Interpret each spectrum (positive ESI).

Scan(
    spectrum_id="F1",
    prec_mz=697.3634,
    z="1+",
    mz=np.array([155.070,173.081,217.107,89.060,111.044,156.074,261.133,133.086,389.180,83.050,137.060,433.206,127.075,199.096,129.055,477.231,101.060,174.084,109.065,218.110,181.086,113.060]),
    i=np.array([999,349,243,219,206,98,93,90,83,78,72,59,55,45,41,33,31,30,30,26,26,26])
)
The ion is C32H57O16+. Another ion of the same compound would help confirm this. (p = 0.92). tR 4.3 min.
Annotated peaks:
  83.050 C5H7O+
  89.060 C4H9O2+
  111.044 C6H7O2+
  127.075 C7H11O2+
  129.055 C6H9O3+
  137.060 C8H9O2+
  173.081 C8H13O4+
  199.096 C10H15O4+
  217.107 C10H17O5+
  261.133 C12H21O6+
  389.180 C18H29O9+
  433.206 C20H33O10+

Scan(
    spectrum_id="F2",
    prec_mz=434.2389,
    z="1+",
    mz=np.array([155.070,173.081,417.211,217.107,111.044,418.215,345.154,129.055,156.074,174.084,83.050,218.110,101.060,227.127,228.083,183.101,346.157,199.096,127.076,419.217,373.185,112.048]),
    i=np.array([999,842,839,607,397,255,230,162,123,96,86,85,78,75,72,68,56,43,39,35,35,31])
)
Likely formula C20H32O9 ([M+NH4]+, ion C20H36NO9+). (p = 0.98). tR 4.6 min.
Annotated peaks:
  83.050 C5H7O+
  101.060 C5H9O2+
  111.044 C6H7O2+
  129.055 C6H9O3+
  173.081 C8H13O4+
  183.101 C10H15O3+
  199.096 C10H15O4+
  217.107 C10H17O5+
  227.127 C12H19O4+
  228.083 C17H10N+
  345.154 C16H25O8+
  417.211 C20H33O9+
Ranked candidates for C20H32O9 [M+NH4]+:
  15% O=C1CCCCC(=O)OCCOCCOC(=O)CCCCC(=O)OCCCCO1 (in silico)
  85% none of these

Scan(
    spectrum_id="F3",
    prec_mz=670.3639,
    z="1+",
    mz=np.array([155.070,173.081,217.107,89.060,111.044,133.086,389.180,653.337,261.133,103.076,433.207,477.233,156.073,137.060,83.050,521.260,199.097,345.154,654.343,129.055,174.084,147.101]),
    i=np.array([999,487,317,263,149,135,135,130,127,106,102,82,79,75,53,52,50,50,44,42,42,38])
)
Likely formula C30H52O15 ([M+NH4]+, ion C30H56NO15+). Class: Carboxylic acids and derivatives. (p = 0.93). tR 4.4 min.
Annotated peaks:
  83.050 C5H7O+
  89.060 C4H9O2+
  103.076 C5H11O2+
  111.044 C6H7O2+
  129.055 C6H9O3+
  137.060 C8H9O2+
  173.081 C8H13O4+
  199.097 C10H15O4+
  217.107 C10H17O5+
  261.133 C12H21O6+
  345.154 C16H25O8+
  389.180 C18H29O9+
  433.207 C20H33O10+
  477.233 C22H37O11+
  521.260 C24H41O12+
  653.337 C30H53O15+

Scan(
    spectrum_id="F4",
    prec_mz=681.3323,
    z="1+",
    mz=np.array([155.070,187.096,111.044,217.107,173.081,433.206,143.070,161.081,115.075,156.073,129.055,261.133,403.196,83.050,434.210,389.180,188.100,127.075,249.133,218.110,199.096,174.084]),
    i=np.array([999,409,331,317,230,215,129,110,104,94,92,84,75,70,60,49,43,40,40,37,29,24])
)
Likely formula C31H52O16 ([M+H]+, ion C31H53O16+). Class: Carboxylic acids and derivatives. (p = 0.92). tR 4.7 min.
Annotated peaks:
  83.050 C5H7O+
  111.044 C6H7O2+
  115.075 C6H11O2+
  127.075 C7H11O2+
  129.055 C6H9O3+
  143.070 C7H11O3+
  161.081 C7H13O4+
  173.081 C8H13O4+
  187.096 C9H15O4+
  217.107 C10H17O5+
  249.133 C11H21O6+
  261.133 C12H21O6+
  389.180 C18H29O9+
  403.196 C19H31O9+
  433.206 C20H33O10+

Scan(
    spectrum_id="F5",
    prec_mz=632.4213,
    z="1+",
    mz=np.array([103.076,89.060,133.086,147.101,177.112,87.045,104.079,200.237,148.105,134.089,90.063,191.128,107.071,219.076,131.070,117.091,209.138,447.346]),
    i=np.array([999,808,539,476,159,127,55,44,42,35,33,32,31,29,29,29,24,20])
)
The ion is C29H62NO13+. (p = 0.94). tR 4.5 min.
Annotated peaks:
  87.045 C4H7O2+
  89.060 C4H9O2+
  103.076 C5H11O2+
  147.101 C7H15O3+
  177.112 C8H17O4+
  200.237 C13H30N+

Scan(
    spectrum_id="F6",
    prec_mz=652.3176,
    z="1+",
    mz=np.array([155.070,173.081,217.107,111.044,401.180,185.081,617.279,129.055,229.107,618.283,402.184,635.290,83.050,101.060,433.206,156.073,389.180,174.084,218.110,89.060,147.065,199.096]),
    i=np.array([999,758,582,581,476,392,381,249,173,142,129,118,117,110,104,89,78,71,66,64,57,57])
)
Likely formula C29H46O15 ([M+NH4]+, ion C29H50NO15+). (p = 0.94). tR 4.4 min.
Annotated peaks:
  83.050 C5H7O+
  89.060 C4H9O2+
  101.060 C5H9O2+
  111.044 C6H7O2+
  129.055 C6H9O3+
  147.065 C6H11O4+
  173.081 C8H13O4+
  185.081 C9H13O4+
  199.096 C10H15O4+
  217.107 C10H17O5+
  229.107 C11H17O5+
  389.180 C18H29O9+
  401.180 C19H29O9+
  433.206 C20H33O10+
  617.279 C29H45O14+
  635.290 C29H47O15+

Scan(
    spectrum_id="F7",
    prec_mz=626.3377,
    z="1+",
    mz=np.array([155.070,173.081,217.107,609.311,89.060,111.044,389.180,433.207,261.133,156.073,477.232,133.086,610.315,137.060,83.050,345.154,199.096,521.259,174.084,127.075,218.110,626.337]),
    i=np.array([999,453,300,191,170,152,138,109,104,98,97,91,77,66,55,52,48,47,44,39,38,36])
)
Likely formula C28H48O14 ([M+NH4]+, ion C28H52NO14+). Class: Carboxylic acids and derivatives. (p = 0.93). tR 4.3 min.
Annotated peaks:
  83.050 C5H7O+
  89.060 C4H9O2+
  111.044 C6H7O2+
  137.060 C8H9O2+
  173.081 C8H13O4+
  199.096 C10H15O4+
  217.107 C10H17O5+
  261.133 C12H21O6+
  345.154 C16H25O8+
  389.180 C18H29O9+
  433.207 C20H33O10+
  477.232 C22H37O11+
  521.259 C24H41O12+
  609.311 C28H49O14+
  626.337 C28H52NO14+ precursor

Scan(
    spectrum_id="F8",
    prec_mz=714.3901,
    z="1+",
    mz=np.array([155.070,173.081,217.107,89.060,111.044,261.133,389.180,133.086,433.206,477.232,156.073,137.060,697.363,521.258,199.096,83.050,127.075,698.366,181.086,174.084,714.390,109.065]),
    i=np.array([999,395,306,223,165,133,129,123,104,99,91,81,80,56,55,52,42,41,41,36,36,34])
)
Likely formula C32H56O16 ([M+NH4]+, ion C32H60NO16+). (p = 0.90). tR 4.3 min.
Annotated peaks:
  83.050 C5H7O+
  89.060 C4H9O2+
  111.044 C6H7O2+
  127.075 C7H11O2+
  137.060 C8H9O2+
  173.081 C8H13O4+
  181.086 C10H13O3+
  199.096 C10H15O4+
  217.107 C10H17O5+
  261.133 C12H21O6+
  389.180 C18H29O9+
  433.206 C20H33O10+
  477.232 C22H37O11+
  521.258 C24H41O12+
  697.363 C32H57O16+
  698.366 C31H56NO16+
  714.390 C32H60NO16+ precursor

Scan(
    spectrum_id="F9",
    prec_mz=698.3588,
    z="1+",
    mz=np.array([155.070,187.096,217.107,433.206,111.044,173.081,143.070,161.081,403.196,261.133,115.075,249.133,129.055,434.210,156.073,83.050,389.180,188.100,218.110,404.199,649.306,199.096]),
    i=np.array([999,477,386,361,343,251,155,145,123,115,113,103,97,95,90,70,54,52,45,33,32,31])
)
Likely formula C31H52O16 ([M+NH4]+, ion C31H56NO16+). Class: Carboxylic acids and derivatives. (p = 0.92). tR 4.7 min.
Annotated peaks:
  83.050 C5H7O+
  111.044 C6H7O2+
  115.075 C6H11O2+
  129.055 C6H9O3+
  143.070 C7H11O3+
  161.081 C7H13O4+
  173.081 C8H13O4+
  187.096 C9H15O4+
  217.107 C10H17O5+
  249.133 C11H21O6+
  261.133 C12H21O6+
  389.180 C18H29O9+
  403.196 C19H31O9+
  433.206 C20H33O10+

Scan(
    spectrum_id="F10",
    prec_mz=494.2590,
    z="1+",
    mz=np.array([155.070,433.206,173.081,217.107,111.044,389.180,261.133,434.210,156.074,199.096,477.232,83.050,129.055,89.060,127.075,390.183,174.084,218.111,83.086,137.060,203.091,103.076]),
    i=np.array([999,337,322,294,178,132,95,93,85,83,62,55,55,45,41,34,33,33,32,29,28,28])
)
Likely formula C22H36O11 ([M+NH4]+, ion C22H40NO11+). Class: Carboxylic acids and derivatives. (p = 0.97). tR 4.5 min.
Annotated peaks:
  83.050 C5H7O+
  89.060 C4H9O2+
  111.044 C6H7O2+
  127.075 C7H11O2+
  129.055 C6H9O3+
  173.081 C8H13O4+
  199.096 C10H15O4+
  217.107 C10H17O5+
  261.133 C12H21O6+
  389.180 C18H29O9+
  433.206 C20H33O10+
  477.232 C22H37O11+

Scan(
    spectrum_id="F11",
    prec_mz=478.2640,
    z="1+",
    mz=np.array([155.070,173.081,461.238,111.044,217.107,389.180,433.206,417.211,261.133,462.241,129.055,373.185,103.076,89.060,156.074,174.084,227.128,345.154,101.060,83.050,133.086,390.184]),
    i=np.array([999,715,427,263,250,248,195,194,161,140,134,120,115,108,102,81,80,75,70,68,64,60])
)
Likely formula C22H36O10 ([M+NH4]+, ion C22H40NO10+). (p = 0.90). tR 4.7 min.
Annotated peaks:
  83.050 C5H7O+
  89.060 C4H9O2+
  101.060 C5H9O2+
  103.076 C5H11O2+
  111.044 C6H7O2+
  129.055 C6H9O3+
  173.081 C8H13O4+
  217.107 C10H17O5+
  227.128 C12H19O4+
  261.133 C12H21O6+
  345.154 C16H25O8+
  373.185 C18H29O8+
  389.180 C18H29O9+
  417.211 C20H33O9+
  433.206 C20H33O10+
  461.238 C22H37O10+

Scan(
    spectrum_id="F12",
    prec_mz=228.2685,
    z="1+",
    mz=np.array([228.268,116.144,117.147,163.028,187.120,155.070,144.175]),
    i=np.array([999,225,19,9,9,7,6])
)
The ion is C15H34N+. Class: Organonitrogen compounds. (p = 1.00). tR 4.7 min.
Annotated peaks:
  116.144 C7H18N+
  228.268 C15H34N+ precursor

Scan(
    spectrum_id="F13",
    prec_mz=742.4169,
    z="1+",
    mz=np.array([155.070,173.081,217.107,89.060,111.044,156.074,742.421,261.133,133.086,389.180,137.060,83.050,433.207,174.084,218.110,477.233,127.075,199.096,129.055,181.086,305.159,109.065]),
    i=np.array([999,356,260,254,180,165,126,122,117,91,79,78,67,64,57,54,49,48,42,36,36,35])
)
No confident match or formula. tR 4.3 min.

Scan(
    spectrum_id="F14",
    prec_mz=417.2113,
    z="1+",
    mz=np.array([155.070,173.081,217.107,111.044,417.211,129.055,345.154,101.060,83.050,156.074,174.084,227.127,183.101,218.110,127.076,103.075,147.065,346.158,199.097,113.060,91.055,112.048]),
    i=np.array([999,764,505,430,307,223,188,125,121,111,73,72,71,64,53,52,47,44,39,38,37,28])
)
The ion is C20H33O9+. May be an in-source fragment. (p = 0.90). tR 4.8 min.
Annotated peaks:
  83.050 C5H7O+
  101.060 C5H9O2+
  103.075 C5H11O2+
  111.044 C6H7O2+
  127.076 C7H11O2+
  129.055 C6H9O3+
  147.065 C6H11O4+
  173.081 C8H13O4+
  183.101 C10H15O3+
  217.107 C10H17O5+
  227.127 C12H19O4+
  345.154 C16H25O8+
  417.211 C20H33O9+ precursor

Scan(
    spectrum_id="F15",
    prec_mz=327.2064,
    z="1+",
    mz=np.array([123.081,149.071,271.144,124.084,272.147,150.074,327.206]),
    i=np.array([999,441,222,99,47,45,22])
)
Likely formula C20H26N2O2 ([M+H]+, ion C20H27N2O2+). Class: Benzene and substituted derivatives. (p = 0.97). tR 4.8 min.
Annotated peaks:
  123.081 C8H11O+
  149.071 C8H9N2O+
  271.144 C16H19N2O2+
  327.206 C20H27N2O2+ precursor

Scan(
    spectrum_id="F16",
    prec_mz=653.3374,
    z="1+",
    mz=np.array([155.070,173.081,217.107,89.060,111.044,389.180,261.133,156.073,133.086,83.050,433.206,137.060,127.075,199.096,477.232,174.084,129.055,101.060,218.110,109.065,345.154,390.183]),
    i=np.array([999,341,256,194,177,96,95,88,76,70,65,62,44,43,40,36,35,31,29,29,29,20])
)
The ion is C30H53O15+. (p = 0.94). tR 4.3 min.
Annotated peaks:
  83.050 C5H7O+
  89.060 C4H9O2+
  111.044 C6H7O2+
  127.075 C7H11O2+
  137.060 C8H9O2+
  173.081 C8H13O4+
  199.096 C10H15O4+
  217.107 C10H17O5+
  261.133 C12H21O6+
  389.180 C18H29O9+
  433.206 C20H33O10+

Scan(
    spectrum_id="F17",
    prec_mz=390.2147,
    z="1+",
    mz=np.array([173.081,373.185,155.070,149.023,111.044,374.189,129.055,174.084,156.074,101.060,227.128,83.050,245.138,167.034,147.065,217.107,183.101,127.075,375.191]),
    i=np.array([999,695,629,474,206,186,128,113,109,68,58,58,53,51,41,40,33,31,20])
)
Likely formula C18H28O8 ([M+NH4]+, ion C18H32NO8+). Class: Carboxylic acids and derivatives. (p = 0.97). tR 4.7 min.
Annotated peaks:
  83.050 C5H7O+
  101.060 C5H9O2+
  111.044 C6H7O2+
  129.055 C6H9O3+
  147.065 C6H11O4+
  149.023 C8H5O3+
  167.034 C8H7O4+
  173.081 C8H13O4+
  217.107 C10H17O5+
  227.128 C12H19O4+
  245.138 C12H21O5+
  373.185 C18H29O8+
Ranked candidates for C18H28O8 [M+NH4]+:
  11% O=C1CCCCC(=O)OCCOC(=O)CCCCC(=O)OCCCCO1 (in silico)
  89% none of these

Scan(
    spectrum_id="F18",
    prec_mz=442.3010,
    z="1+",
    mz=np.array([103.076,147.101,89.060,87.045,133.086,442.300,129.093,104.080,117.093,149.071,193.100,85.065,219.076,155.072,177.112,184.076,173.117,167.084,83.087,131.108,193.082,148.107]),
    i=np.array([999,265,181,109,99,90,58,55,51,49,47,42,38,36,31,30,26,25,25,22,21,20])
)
Likely formula C20H40O9 ([M+NH4]+, ion C20H44NO9+). Class: Organooxygen compounds. (p = 0.93). tR 4.5 min.
Annotated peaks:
  85.065 C5H9O+
  87.045 C4H7O2+
  89.060 C4H9O2+
  103.076 C5H11O2+
  117.093 C6H13O2+
  147.101 C7H15O3+
  193.100 C15H13+
  442.300 C20H44NO9+ precursor
Ranked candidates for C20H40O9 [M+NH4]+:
  44% C=CCOCCOCCOCCOCCOCCOCCOCCOCCOC
  4% COCCOCCOCCOCCOCCOCCOCCC(=O)OC(C)(C)C
  3% C=C(C)OCCOCCOCCOCCOCCOCCOCCOCCOC (in silico)
  49% none of these

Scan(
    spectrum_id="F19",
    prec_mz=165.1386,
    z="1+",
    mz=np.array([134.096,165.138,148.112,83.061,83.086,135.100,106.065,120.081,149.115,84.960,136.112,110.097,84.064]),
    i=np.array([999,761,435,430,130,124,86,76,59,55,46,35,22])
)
Likely formula C10H16N2 ([M+H]+, ion C10H17N2+). (p = 0.98). tR 4.7 min.
Annotated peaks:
  83.061 C4H7N2+
  83.086 C6H11+
  106.065 C7H8N+
  120.081 C8H10N+
  134.096 C9H12N+
  136.112 C9H14N+
  148.112 C10H14N+
  165.138 C10H17N2+ precursor
Ranked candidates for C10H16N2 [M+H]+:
  6% CNC=C(C#N)C1CCCCC1 (in silico)
  4% 3-cyclohexyl-2-(methylamino)prop-2-enenitrile, CNC(C#N)=CC1CCCCC1
  90% none of these

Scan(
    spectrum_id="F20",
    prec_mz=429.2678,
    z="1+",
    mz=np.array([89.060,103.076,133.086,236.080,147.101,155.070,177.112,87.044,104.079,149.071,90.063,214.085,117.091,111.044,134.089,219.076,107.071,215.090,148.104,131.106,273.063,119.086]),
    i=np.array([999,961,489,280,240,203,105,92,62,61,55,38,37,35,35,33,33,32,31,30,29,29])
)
Likely formula C19H40O10 ([M+H]+, ion C19H41O10+). Class: Organooxygen compounds. (p = 0.99). tR 4.3 min.
Annotated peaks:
  87.044 C4H7O2+
  89.060 C4H9O2+
  103.076 C5H11O2+
  147.101 C7H15O3+
  177.112 C8H17O4+
Ranked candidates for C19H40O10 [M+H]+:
  23% nonaethylene glycol monomethyl ether, COCCOCCOCCOCCOCCOCCOCCOCCOCCO
  77% none of these

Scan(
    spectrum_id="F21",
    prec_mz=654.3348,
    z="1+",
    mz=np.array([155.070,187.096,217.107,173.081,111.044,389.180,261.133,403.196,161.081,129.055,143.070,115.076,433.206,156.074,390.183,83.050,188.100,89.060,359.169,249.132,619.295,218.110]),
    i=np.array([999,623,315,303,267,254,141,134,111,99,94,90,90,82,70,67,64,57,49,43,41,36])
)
Likely formula C29H48O15 ([M+NH4]+, ion C29H52NO15+). Class: Carboxylic acids and derivatives. (p = 0.93). tR 4.7 min.
Annotated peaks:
  83.050 C5H7O+
  89.060 C4H9O2+
  111.044 C6H7O2+
  115.076 C6H11O2+
  129.055 C6H9O3+
  143.070 C7H11O3+
  161.081 C7H13O4+
  173.081 C8H13O4+
  187.096 C9H15O4+
  217.107 C10H17O5+
  249.132 C11H21O6+
  261.133 C12H21O6+
  359.169 C17H27O8+
  389.180 C18H29O9+
  403.196 C19H31O9+
  433.206 C20H33O10+
  619.295 C29H47O14+
Ranked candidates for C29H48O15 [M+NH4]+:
  12% COC(=O)CCCCC(=O)OCCOCCOC(=O)CCCCC(=O)OCCOCCOC(=O)CCCCC(=O)OCCO (in silico)
  88% none of these

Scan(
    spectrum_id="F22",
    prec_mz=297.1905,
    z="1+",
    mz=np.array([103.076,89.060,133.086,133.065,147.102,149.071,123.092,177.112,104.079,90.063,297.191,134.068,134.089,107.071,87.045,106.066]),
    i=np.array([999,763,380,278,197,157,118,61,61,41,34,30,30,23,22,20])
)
Likely formula C13H28O7 ([M+H]+, ion C13H29O7+). Class: Organooxygen compounds. (p = 0.99). tR 4.5 min.
Annotated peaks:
  89.060 C4H9O2+
  103.076 C5H11O2+
  133.065 C9H9O+
  147.102 C7H15O3+
  177.112 C8H17O4+
  297.191 C13H29O7+ precursor
Ranked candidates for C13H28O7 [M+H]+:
  55% hexaethylene glycol monomethyl ether, COCCOCCOCCOCCOCCOCCO
  45% none of these

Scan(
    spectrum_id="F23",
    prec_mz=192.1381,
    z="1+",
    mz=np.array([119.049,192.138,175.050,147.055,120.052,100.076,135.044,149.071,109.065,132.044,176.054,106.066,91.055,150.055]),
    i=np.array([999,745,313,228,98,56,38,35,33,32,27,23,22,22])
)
The ion is C12H18NO+. Class: Benzene and substituted derivatives. (p = 1.00). tR 4.2 min.
Annotated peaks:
  100.076 C5H10NO+
  119.049 C8H7O+
  192.138 C12H18NO+ precursor

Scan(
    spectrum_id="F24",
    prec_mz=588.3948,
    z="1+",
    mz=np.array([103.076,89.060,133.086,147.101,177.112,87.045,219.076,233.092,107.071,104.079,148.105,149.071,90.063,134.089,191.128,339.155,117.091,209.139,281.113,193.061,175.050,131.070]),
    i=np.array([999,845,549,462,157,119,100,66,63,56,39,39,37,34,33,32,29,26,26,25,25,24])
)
Likely formula C27H54O12 ([M+NH4]+, ion C27H58NO12+). (p = 0.90). tR 4.5 min.
Annotated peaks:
  87.045 C4H7O2+
  89.060 C4H9O2+
  103.076 C5H11O2+
  107.071 C4H11O3+
  147.101 C7H15O3+
  177.112 C8H17O4+

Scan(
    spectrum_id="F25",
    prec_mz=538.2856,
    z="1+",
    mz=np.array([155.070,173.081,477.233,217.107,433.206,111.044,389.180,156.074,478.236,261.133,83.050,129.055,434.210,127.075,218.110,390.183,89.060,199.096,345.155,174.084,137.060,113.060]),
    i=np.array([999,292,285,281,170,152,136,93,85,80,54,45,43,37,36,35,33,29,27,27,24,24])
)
Likely formula C24H40O12 ([M+NH4]+, ion C24H44NO12+). Class: Carboxylic acids and derivatives. (p = 0.90). tR 4.5 min.
Annotated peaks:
  83.050 C5H7O+
  111.044 C6H7O2+
  129.055 C6H9O3+
  173.081 C8H13O4+
  217.107 C10H17O5+
  261.133 C12H21O6+
  389.180 C18H29O9+
  433.206 C20H33O10+
  477.233 C22H37O11+

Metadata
Organism or sample type: Homo sapiens
Instrument: Q Exactive
Preparation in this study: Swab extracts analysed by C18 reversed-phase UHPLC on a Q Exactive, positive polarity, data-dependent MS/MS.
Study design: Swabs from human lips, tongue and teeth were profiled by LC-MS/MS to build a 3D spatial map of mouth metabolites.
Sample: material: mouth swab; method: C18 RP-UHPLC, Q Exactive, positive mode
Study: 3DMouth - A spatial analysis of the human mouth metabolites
